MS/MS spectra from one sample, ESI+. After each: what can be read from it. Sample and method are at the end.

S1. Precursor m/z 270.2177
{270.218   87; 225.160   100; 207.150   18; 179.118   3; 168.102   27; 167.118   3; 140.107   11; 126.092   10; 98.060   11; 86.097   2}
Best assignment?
C14H28N3O2+; most likely C14H27N3O2 as [M+H]+. No structure assigned. RT 15.3 min.
Peaks: 270.218 = C14H28N3O2+ (precursor) | 225.160 = C12H21N2O2+ | 207.150 = C12H19N2O+ | 168.102 = C9H14NO2+ | 140.107 = C8H14NO+ | 126.092 = C7H12NO+ | 98.060 = C5H8NO+

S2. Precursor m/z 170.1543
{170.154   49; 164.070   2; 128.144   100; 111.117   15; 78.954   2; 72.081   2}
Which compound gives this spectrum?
C10H20NO+; most likely C10H19NO as [M+H]+. No structure assigned. RT 15.3 min.
Peaks: 170.154 = C10H20NO+ (precursor) | 128.144 = C8H18N+ | 111.117 = C8H15+

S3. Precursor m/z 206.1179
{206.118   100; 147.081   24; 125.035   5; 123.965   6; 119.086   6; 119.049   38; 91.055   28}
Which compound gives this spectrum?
Ion formula C12H16NO2+; adduct and structure open. RT 15.3 min.
Peaks: 206.118 = C12H16NO2+ (precursor) | 147.081 = C10H11O+ | 119.086 = C9H11+ | 119.049 = C8H7O+ | 91.055 = C7H7+

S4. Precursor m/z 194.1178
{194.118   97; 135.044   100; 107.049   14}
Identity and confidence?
Ion formula C11H16NO2+; adduct and structure open. RT 15.4 min.
Peaks: 194.118 = C11H16NO2+ (precursor) | 135.044 = C8H7O2+ | 107.049 = C7H7O+

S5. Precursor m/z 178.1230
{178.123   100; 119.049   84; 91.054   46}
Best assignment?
Ion formula C11H16NO+; adduct and structure open. RT 15.4 min.
Peaks: 178.123 = C11H16NO+ (precursor) | 119.049 = C8H7O+ | 91.054 = C7H7+
Candidates for C11H16NO [M]+, with the chance of each: trimethyl(phenacyl)azanium, C[N+](C)(C)CC(=O)c1ccccc1, p=0.28 | (2-formylphenyl)methyl-trimethylazanium, C[N+](C)(C)Cc1ccccc1C=O, p=0.18 | [(E)-2-(4-hydroxyphenyl)ethenyl]-trimethylazanium, C[N+](C)(C)C=Cc1ccc(O)cc1, p=0.13 | trimethyl-(4-methylbenzoyl)azanium, Cc1ccc(C(=O)[N+](C)(C)C)cc1, p=0.05 | other, p=0.36

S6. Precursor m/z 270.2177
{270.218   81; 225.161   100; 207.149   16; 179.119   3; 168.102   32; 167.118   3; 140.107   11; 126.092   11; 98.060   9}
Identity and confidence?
C14H28N3O2+; most likely C14H27N3O2 as [M+H]+. No structure assigned. RT 15.5 min.
Peaks: 270.218 = C14H28N3O2+ (precursor) | 225.161 = C12H21N2O2+ | 207.149 = C12H19N2O+ | 168.102 = C9H14NO2+ | 140.107 = C8H14NO+ | 126.092 = C7H12NO+ | 98.060 = C5H8NO+

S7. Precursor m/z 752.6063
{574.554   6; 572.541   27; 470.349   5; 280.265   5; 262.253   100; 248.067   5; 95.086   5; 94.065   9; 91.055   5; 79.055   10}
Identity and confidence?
Tentative composition C44H82NO8+. Class: Sphingolipids. RT 15.5 min.
Peaks: 572.541 = C38H70NO2+ | 470.349 = C26H48NO6+ | 280.265 = C18H34NO+ | 262.253 = C18H32N+ | 95.086 = C7H11+ | 94.065 = C6H8N+ | 91.055 = C7H7+ | 79.055 = C6H7+

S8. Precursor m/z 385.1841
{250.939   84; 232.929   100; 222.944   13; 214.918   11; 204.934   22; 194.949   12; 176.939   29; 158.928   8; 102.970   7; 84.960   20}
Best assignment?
No annotation. RT 15.5 min.

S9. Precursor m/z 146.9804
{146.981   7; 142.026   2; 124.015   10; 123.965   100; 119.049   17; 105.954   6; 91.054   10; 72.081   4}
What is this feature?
Not annotated. RT 15.5 min.

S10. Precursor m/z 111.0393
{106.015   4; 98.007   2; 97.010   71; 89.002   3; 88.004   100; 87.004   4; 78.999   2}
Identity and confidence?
Not annotated. RT 15.5 min.

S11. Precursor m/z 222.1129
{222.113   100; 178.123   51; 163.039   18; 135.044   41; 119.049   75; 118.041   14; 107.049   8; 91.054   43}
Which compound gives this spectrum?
Ion formula C12H16NO3+; adduct and structure open. RT 15.5 min.
Peaks: 222.113 = C12H16NO3+ (precursor) | 178.123 = C11H16NO+ | 163.039 = C9H7O3+ | 135.044 = C8H7O2+ | 119.049 = C8H7O+ | 118.041 = C8H6O+• | 107.049 = C7H7O+ | 91.054 = C7H7+

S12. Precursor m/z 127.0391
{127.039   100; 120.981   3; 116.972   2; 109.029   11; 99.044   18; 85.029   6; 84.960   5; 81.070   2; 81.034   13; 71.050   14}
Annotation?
Ion formula C6H7O3+; adduct and structure open. RT 15.6 min.
Peaks: 127.039 = C6H7O3+ (precursor) | 109.029 = C6H5O2+ | 99.044 = C5H7O2+ | 85.029 = C4H5O2+ | 81.034 = C5H5O+ | 71.050 = C4H7O+

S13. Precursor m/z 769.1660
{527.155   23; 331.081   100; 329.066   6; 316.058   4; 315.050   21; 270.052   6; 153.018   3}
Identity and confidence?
Not annotated. RT 15.6 min.

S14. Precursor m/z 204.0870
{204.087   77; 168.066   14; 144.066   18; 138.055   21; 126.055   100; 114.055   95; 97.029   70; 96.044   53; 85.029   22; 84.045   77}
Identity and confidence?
Ion formula C8H14NO5+; adduct and structure open. Class: Organooxygen compounds. RT 15.6 min.
Peaks: 204.087 = C8H14NO5+ (precursor) | 168.066 = C8H10NO3+ | 144.066 = C6H10NO3+ | 138.055 = C7H8NO2+ | 126.055 = C6H8NO2+ | 114.055 = C5H8NO2+ | 97.029 = C5H5O2+ | 96.044 = C5H6NO+ | 85.029 = C4H5O2+ | 84.045 = C4H6NO+

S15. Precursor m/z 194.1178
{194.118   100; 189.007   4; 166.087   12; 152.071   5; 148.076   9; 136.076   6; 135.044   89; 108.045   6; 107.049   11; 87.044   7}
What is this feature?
Ion formula C11H16NO2+; adduct and structure open. RT 15.6 min.
Peaks: 194.118 = C11H16NO2+ (precursor) | 166.087 = C9H12NO2+ | 152.071 = C8H10NO2+ | 148.076 = C9H10NO+ | 136.076 = C8H10NO+ | 135.044 = C8H7O2+ | 108.045 = C6H6NO+ | 107.049 = C7H7O+ | 87.044 = C4H7O2+
Candidates, with the chance of each: isoproterenol, CC(C)NCC(O)c1ccc(O)c(O)c1 as [M+H-H2O]+, p=0.14 | 2-phenyl-2-(propan-2-ylamino)acetic acid, CC(C)NC(C(=O)O)c1ccccc1 as [M+H]+, p=0.06 | (4-carboxyphenyl)methyl-trimethylazanium, C[N+](C)(C)Cc1ccc(C(=O)O)cc1 as [M]+, p=0.05 | 2-phenyl-2-(propylamino)acetic acid, CCCNC(C(=O)O)c1ccccc1 as [M+H]+, p=0.04 | other, p=0.71

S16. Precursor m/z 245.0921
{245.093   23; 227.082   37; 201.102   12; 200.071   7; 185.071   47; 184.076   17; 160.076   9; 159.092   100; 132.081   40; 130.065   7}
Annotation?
Ion formula C13H13N2O3+; adduct and structure open. RT 15.6 min.
Peaks: 245.093 = C13H13N2O3+ (precursor) | 227.082 = C13H11N2O2+ | 201.102 = C12H13N2O+ | 200.071 = C12H10NO2+ | 185.071 = C11H9N2O+ | 184.076 = C12H10NO+ | 160.076 = C10H10NO+ | 159.092 = C10H11N2+ | 132.081 = C9H10N+ | 130.065 = C9H8N+

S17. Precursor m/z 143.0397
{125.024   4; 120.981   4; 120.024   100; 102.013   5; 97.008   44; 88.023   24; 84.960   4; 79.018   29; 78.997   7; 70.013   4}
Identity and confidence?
No annotation. RT 15.6 min.

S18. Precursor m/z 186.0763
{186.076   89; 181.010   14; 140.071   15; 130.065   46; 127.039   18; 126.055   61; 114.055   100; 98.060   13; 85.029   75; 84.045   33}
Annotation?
Ion formula C8H12NO4+; adduct and structure open. RT 15.7 min.
Peaks: 186.076 = C8H12NO4+ (precursor) | 140.071 = C7H10NO2+ | 127.039 = C6H7O3+ | 126.055 = C6H8NO2+ | 114.055 = C5H8NO2+ | 98.060 = C5H8NO+ | 85.029 = C4H5O2+ | 84.045 = C4H6NO+

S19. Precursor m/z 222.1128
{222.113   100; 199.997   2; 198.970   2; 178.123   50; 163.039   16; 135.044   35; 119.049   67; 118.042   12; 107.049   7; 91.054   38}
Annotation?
Ion formula C12H16NO3+; adduct and structure open. RT 15.7 min.
Peaks: 222.113 = C12H16NO3+ (precursor) | 178.123 = C11H16NO+ | 163.039 = C9H7O3+ | 135.044 = C8H7O2+ | 119.049 = C8H7O+ | 118.042 = C8H6O+• | 107.049 = C7H7O+ | 91.054 = C7H7+

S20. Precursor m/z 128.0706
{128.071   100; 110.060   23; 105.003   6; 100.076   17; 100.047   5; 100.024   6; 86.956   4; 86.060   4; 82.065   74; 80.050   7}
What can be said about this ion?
Ion formula C6H10NO2+; adduct and structure open. RT 15.7 min.
Peaks: 128.071 = C6H10NO2+ (precursor) | 110.060 = C6H8NO+ | 100.076 = C5H10NO+ | 86.060 = C4H8NO+ | 82.065 = C5H8N+ | 80.050 = C5H6N+

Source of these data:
Study organism: Solanum lycopersicum
MS platform: Q Exactive
Preparation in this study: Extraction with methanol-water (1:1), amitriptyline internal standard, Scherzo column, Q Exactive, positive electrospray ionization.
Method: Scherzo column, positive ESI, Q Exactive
Extract: methanol-water (1:1)
Data set: Tomato Endophyte Positive Mode
